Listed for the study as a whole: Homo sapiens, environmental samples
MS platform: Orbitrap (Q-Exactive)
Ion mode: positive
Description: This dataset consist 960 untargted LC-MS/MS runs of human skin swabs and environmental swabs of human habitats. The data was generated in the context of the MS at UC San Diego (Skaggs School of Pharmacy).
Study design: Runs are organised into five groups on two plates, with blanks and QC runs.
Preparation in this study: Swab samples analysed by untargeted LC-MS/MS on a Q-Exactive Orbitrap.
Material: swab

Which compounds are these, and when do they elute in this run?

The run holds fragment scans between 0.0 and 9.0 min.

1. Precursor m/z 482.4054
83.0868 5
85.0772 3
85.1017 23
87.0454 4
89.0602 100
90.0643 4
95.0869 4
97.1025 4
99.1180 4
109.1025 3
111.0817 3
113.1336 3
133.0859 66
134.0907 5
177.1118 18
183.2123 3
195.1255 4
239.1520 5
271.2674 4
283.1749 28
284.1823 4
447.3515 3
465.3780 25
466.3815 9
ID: C25H56NO7+; most likely C25H52O7 as [M+NH4]+. No structure assigned. Likely class: Organooxygen compounds. Estimated probability 0.99. Elutes at 6.2 min.
Peak formulas, by exact mass: 85.1017 C6H13+; 283.1749 C12H27O7+; 465.3780 C25H53O7+
Ranked candidates for C25H52O7 [M+NH4]+: CCCCCCCCCCCCCOCCOCCOCCOCCOCCOCCO 30%; CC(C)CCCCCCCCCCOCCOCCOCCOCCOCCOCCO 9%; other 61%

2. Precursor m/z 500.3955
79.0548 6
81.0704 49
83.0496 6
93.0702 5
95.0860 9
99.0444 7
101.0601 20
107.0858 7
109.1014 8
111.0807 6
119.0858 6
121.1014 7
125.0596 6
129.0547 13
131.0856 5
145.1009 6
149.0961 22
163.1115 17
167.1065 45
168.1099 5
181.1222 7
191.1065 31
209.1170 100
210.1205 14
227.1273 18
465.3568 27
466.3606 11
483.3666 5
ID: C28H54NO6+; most likely C28H50O6 as [M+NH4]+. No structure assigned. Estimated probability 0.98. Elutes at 5.9 min.
Peak formulas, by exact mass: 79.0548 C6H7+; 81.0704 C6H9+; 83.0496 C5H7O+; 93.0702 C7H9+; 95.0860 C7H11+; 99.0444 C5H7O2+; 101.0601 C5H9O2+; 107.0858 C8H11+; 109.1014 C8H13+; 111.0807 C7H11O+; 119.0858 C9H11+; 125.0596 C7H9O2+; 129.0547 C6H9O3+; 131.0856 C10H11+; 145.1009 C11H13+; 163.1115 C11H15O+; 167.1065 C10H15O2+; 181.1222 C11H17O2+; 191.1065 C12H15O2+; 209.1170 C12H17O3+; 227.1273 C12H19O4+; 465.3568 C28H49O5+; 483.3666 C28H51O6+

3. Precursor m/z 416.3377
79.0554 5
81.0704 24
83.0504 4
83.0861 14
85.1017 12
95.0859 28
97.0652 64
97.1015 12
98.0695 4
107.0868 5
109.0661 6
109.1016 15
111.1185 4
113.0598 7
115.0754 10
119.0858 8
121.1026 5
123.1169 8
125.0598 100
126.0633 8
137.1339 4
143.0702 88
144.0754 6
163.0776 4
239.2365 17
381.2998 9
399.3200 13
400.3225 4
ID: C23H46NO5+; most likely C23H42O5 as [M+NH4]+. No structure assigned. Likely class: Fatty Acyls. Estimated probability 0.97. Elutes at 5.9 min.
Peak formulas, by exact mass: 81.0704 C6H9+; 83.0861 C6H11+; 85.1017 C6H13+; 95.0859 C7H11+; 97.0652 C6H9O+; 97.1015 C7H13+; 109.1016 C8H13+; 113.0598 C6H9O2+; 115.0754 C6H11O2+; 119.0858 C9H11+; 123.1169 C9H15+; 125.0598 C7H9O2+; 143.0702 C7H11O3+; 239.2365 C16H31O+; 381.2998 C23H41O4+

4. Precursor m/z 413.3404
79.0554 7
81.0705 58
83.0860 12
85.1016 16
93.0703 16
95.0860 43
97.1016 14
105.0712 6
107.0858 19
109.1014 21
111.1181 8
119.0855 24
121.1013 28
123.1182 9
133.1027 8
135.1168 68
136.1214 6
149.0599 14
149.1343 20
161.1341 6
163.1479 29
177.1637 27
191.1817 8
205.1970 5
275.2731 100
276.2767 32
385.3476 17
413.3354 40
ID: The ion is C28H45O2+. Estimated probability 0.96. Elutes at 6.0 min.
Peak formulas, by exact mass: 81.0705 C6H9+; 83.0860 C6H11+; 85.1016 C6H13+; 93.0703 C7H9+; 95.0860 C7H11+; 97.1016 C7H13+; 107.0858 C8H11+; 109.1014 C8H13+; 119.0855 C9H11+; 135.1168 C10H15+; 149.0599 C9H9O2+; 163.1479 C12H19+; 177.1637 C13H21+; 275.2731 C20H35+; 385.3476 C27H45O+

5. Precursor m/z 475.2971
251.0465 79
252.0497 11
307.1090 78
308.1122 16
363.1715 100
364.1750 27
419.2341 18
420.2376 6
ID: C28H44O4P+; most likely C28H43O4P as [M+H]+. No structure assigned. Likely class: Organic phosphoric acids and derivatives. Estimated probability 0.90. Elutes at 6.4 min.
Peak formulas, by exact mass: 251.0465 C12H12O4P+; 307.1090 C16H20O4P+; 363.1715 C20H28O4P+; 419.2341 C24H36O4P+
Ranked candidates for C28H43O4P [M+H]+: bis(2,4-ditert-butylphenyl) hydrogen phosphate, CC(C)(C)c1ccc(OP(=O)(O)Oc2ccc(C(C)(C)C)cc2C(C)(C)C)c(C(C)(C)C)c1 30%; bis(2,6-ditert-butylphenyl) hydrogen phosphate, CC(C)(C)c1cccc(C(C)(C)C)c1OP(=O)(O)Oc1c(C(C)(C)C)cccc1C(C)(C)C 7%; CC(C)(C)CC(C)(C)c1ccc(OP(=O)(O)Oc2ccc(C(C)(C)CC(C)(C)C)cc2)cc1 4%; bis(3,5-ditert-butylphenyl) hydrogen phosphate, CC(C)(C)c1cc(OP(=O)(O)Oc2cc(C(C)(C)C)cc(C(C)(C)C)c2)cc(C(C)(C)C)c1 3%; other 56%

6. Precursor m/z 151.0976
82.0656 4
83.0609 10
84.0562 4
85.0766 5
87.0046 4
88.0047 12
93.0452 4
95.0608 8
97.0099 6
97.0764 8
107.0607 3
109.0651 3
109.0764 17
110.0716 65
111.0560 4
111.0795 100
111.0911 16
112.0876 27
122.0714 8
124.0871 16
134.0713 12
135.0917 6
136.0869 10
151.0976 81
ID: The ion is C7H11N4+. Estimated probability 0.99. Elutes at 6.6 min.
Peak formulas, by exact mass: 82.0656 C5H8N+; 83.0609 C4H7N2+; 84.0562 C3H6N3+; 85.0766 C4H9N2+; 93.0452 C5H5N2+; 95.0608 C5H7N2+; 97.0764 C5H9N2+; 109.0764 C6H9N2+; 110.0716 C5H8N3+; 111.0911 C6H11N2+; 112.0876 C5H10N3+; 122.0714 C6H8N3+; 124.0871 C6H10N3+; 134.0713 C7H8N3+; 151.0976 precursor

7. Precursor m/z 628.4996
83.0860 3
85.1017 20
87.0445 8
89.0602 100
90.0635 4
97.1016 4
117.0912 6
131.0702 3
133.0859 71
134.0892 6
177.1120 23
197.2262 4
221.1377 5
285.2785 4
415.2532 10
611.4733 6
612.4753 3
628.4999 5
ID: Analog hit: Polidocanol | CCCCCCCCCCCCOCCOCCOCCOCCOCCOCCOCCOCCOCCO | [M+NH4]+ | delta +28.0313 | +C2H4. 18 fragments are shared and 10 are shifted. So [M+NH4]+ of C32H66O10. Reads as C2H4 more (chain two carbons longer, or two methyls). Treat the relationship as a lead only. Elutes at 5.7 min.
Peak formulas, by exact mass: 83.0860 C6H11+; 85.1017 C6H13+; 87.0445 C4H7O2+; 89.0602 C4H9O2+; 97.1016 C7H13+; 117.0912 C6H13O2+; 131.0702 C6H11O3+; 177.1120 C8H17O4+; 197.2262 C14H29+; 221.1377 C10H21O5+; 285.2785 C18H37O2+; 415.2532 C18H39O10+; 611.4733 C32H67O10+; 628.4999 precursor

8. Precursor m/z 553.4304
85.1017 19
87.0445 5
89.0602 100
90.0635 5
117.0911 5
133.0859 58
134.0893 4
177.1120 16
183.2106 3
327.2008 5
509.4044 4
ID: C29H61O9+; most likely C29H60O9 as [M+H]+. No structure assigned. Likely class: Organooxygen compounds. Estimated probability 0.94. Elutes at 5.6 min.
Peak formulas, by exact mass: 85.1017 C6H13+; 87.0445 C4H7O2+; 89.0602 C4H9O2+; 117.0911 C6H13O2+; 177.1120 C8H17O4+; 327.2008 C14H31O8+; 509.4044 C27H57O8+
Ranked candidates for C29H60O9 [M+H]+: CCCCCCCCCCCCCOCCOCCOCCOCCOCCOCCOCCOCCO 36%; CC(C)CCCCCCCCCCOCCOCCOCCOCCOCCOCCOCCOCCO 5%; other 59%

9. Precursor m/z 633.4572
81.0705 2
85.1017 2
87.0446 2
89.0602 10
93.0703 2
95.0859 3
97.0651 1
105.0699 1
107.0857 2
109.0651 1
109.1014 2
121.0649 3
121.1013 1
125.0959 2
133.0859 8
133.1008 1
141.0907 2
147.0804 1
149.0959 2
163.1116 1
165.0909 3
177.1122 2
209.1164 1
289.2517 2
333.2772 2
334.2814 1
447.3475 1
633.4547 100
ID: C32H66NaO10+; most likely C32H66O10 as [M+Na]+. No structure assigned. Likely class: Organooxygen compounds. This ion alone may not settle the call. Estimated probability 0.91. Elutes at 5.7 min.
Peak formulas, by exact mass: 81.0705 C6H9+; 85.1017 C6H13+; 87.0446 C4H7O2+; 89.0602 C4H9O2+; 93.0703 C7H9+; 95.0859 C7H11+; 97.0651 C6H9O+; 105.0699 C8H9+; 107.0857 C8H11+; 109.0651 C7H9O+; 109.1014 C8H13+; 121.0649 C8H9O+; 141.0907 C8H13O2+; 147.0804 C10H11O+; 163.1116 C11H15O+; 165.0909 C10H13O2+; 177.1122 C8H17O4+; 209.1164 C12H17O3+; 289.2517 C20H33O+; 633.4547 precursor

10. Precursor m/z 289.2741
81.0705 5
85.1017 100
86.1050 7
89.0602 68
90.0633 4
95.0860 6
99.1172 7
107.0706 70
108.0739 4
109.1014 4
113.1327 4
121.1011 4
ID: C17H37O3+; most likely C17H36O3 as [M+H]+. No structure assigned. Estimated probability 0.99. Elutes at 5.6 min.
Peak formulas, by exact mass: 81.0705 C6H9+; 85.1017 C6H13+; 95.0860 C7H11+; 99.1172 C7H15+; 107.0706 C4H11O3+; 109.1014 C8H13+; 113.1327 C8H17+
Ranked candidates for C17H36O3 [M+H]+: 2-(2-tridecoxyethoxy)ethanol, CCCCCCCCCCCCCOCCOCCO 10%; other 90%

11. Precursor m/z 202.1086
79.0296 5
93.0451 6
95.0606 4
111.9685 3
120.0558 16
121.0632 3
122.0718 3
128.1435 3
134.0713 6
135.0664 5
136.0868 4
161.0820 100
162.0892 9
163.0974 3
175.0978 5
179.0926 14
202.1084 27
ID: The ion is C10H12N5+. Estimated probability 0.99. Elutes at 6.1 min.
Peak formulas, by exact mass: 79.0296 C4H3N2+; 93.0451 C5H5N2+; 120.0558 C6H6N3+; 134.0713 C7H8N3+; 161.0820 C8H9N4+; 175.0978 C9H11N4+; 202.1084 precursor

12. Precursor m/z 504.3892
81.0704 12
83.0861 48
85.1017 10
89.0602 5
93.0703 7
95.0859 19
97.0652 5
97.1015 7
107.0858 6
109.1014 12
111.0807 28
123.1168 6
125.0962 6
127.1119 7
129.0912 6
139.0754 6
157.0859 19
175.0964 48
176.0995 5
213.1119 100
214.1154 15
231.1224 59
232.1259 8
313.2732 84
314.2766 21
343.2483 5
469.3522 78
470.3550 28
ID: C27H54NO7+; most likely C27H50O7 as [M+NH4]+. No structure assigned. Likely class: Glycerolipids. Estimated probability 0.98. Elutes at 5.8 min.
Peak formulas, by exact mass: 81.0704 C6H9+; 83.0861 C6H11+; 85.1017 C6H13+; 93.0703 C7H9+; 95.0859 C7H11+; 97.0652 C6H9O+; 97.1015 C7H13+; 107.0858 C8H11+; 109.1014 C8H13+; 111.0807 C7H11O+; 123.1168 C9H15+; 127.1119 C8H15O+; 129.0912 C7H13O2+; 139.0754 C8H11O2+; 157.0859 C8H13O3+; 175.0964 C8H15O4+; 213.1119 C11H17O4+; 231.1224 C11H19O5+; 313.2732 C19H37O3+; 343.2483 C19H35O5+; 469.3522 C27H49O6+

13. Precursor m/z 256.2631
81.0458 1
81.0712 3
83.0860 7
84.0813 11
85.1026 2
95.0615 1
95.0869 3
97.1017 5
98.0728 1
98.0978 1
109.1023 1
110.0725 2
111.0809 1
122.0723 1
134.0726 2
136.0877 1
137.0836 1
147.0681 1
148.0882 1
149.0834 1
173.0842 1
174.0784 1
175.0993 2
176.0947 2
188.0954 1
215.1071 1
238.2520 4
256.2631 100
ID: The ion is C16H34NO+. Estimated probability 0.95. Elutes at 5.9 min.
Peak formulas, by exact mass: 83.0860 C6H11+; 84.0813 C5H10N+; 97.1017 C7H13+; 111.0809 C7H11O+; 238.2520 C16H32N+; 256.2631 precursor

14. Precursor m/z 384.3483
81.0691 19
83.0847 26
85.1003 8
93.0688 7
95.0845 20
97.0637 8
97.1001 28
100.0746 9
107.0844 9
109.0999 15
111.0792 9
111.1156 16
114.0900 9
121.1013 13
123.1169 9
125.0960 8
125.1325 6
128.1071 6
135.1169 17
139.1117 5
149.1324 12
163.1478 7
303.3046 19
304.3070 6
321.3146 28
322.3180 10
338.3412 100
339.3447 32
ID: C23H46NO3+; most likely C23H45NO3 as [M+H]+. No structure assigned. Estimated probability 0.95. Elutes at 5.9 min.
Peak formulas, by exact mass: 81.0691 C6H9+; 83.0847 C6H11+; 85.1003 C6H13+; 123.1169 C9H15+; 125.1325 C9H17+; 128.1071 C7H14NO+; 135.1169 C10H15+; 139.1117 C9H15O+; 149.1324 C11H17+; 163.1478 C12H19+; 303.3046 C22H39+; 321.3146 C22H41O+; 338.3412 C22H44NO+
Ranked candidates for C23H45NO3 [M+H]+: 23-amino-23-oxotricosanoic acid, NC(=O)CCCCCCCCCCCCCCCCCCCCCC(=O)O 9%; 2-amino-8-oxotricosanoic acid, CCCCCCCCCCCCCCCC(=O)CCCCCC(N)C(=O)O 5%; other 86%

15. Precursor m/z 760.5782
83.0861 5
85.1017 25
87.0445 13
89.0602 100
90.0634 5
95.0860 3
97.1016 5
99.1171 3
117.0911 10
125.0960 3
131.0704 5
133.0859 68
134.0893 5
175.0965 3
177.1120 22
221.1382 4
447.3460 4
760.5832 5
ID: C38H82NO13+; most likely C38H78O13 as [M+NH4]+. No structure assigned. Estimated probability 0.97. Elutes at 5.6 min.
Peak formulas, by exact mass: 83.0861 C6H11+; 85.1017 C6H13+; 87.0445 C4H7O2+; 89.0602 C4H9O2+; 97.1016 C7H13+; 117.0911 C6H13O2+; 131.0704 C6H11O3+; 177.1120 C8H17O4+; 221.1382 C10H21O5+; 760.5832 precursor
Ranked candidates for C38H78O13 [M+NH4]+: CCCCCCCCCCCCCCOCCOCCOCCOCCOCCOCCOCCOCCOCCOCCOCCOCCO 30%; other 70%

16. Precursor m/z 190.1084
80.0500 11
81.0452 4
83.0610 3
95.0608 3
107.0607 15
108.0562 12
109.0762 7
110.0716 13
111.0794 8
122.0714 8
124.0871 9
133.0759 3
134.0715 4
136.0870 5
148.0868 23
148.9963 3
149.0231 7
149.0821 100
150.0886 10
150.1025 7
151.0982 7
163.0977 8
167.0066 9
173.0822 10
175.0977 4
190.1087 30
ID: The ion is C9H12N5+. Estimated probability 0.97. Elutes at 6.4 min.
Peak formulas, by exact mass: 80.0500 C5H6N+; 107.0607 C6H7N2+; 108.0562 C5H6N3+; 109.0762 C6H9N2+; 110.0716 C5H8N3+; 122.0714 C6H8N3+; 124.0871 C6H10N3+; 136.0870 C7H10N3+; 148.0868 C8H10N3+; 149.0821 C7H9N4+; 150.1025 C8H12N3+; 151.0982 C7H11N4+; 163.0977 C8H11N4+; 173.0822 C9H9N4+; 190.1087 precursor

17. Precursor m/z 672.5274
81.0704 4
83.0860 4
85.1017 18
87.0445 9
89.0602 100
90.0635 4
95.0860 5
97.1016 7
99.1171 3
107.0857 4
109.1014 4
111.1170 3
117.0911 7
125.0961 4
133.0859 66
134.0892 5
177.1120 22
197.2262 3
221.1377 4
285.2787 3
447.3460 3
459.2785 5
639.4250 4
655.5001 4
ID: C34H74NO11+; most likely C34H70O11 as [M+NH4]+. No structure assigned. Likely class: Organooxygen compounds. Estimated probability 0.99. Elutes at 5.7 min.
Peak formulas, by exact mass: 81.0704 C6H9+; 83.0860 C6H11+; 85.1017 C6H13+; 87.0445 C4H7O2+; 89.0602 C4H9O2+; 95.0860 C7H11+; 97.1016 C7H13+; 109.1014 C8H13+; 117.0911 C6H13O2+; 177.1120 C8H17O4+; 221.1377 C10H21O5+; 459.2785 C20H43O11+
Ranked candidates for C34H70O11 [M+NH4]+: CCCCCCCCCCCCCCOCCOCCOCCOCCOCCOCCOCCOCCOCCOCCO 50%; other 50%

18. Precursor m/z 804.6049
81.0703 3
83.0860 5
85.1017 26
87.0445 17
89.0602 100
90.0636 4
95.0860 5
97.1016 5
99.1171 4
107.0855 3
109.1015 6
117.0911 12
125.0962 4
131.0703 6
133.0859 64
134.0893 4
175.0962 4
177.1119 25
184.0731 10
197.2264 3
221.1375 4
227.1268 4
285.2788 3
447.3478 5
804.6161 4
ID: C40H86NO14+; most likely C40H82O14 as [M+NH4]+. No structure assigned. Likely class: Organooxygen compounds. Estimated probability 0.91. Elutes at 5.6 min.
Peak formulas, by exact mass: 83.0860 C6H11+; 85.1017 C6H13+; 87.0445 C4H7O2+; 89.0602 C4H9O2+; 95.0860 C7H11+; 97.1016 C7H13+; 99.1171 C7H15+; 109.1015 C8H13+; 117.0911 C6H13O2+; 131.0703 C6H11O3+; 175.0962 C8H15O4+; 177.1119 C8H17O4+; 221.1375 C10H21O5+
Ranked candidates for C40H82O14 [M+NH4]+: CCCCCCCCCCCCCCOCCOCCOCCOCCOCCOCCOCCOCCOCCOCCOCCOCCOCCO 49%; other 51%
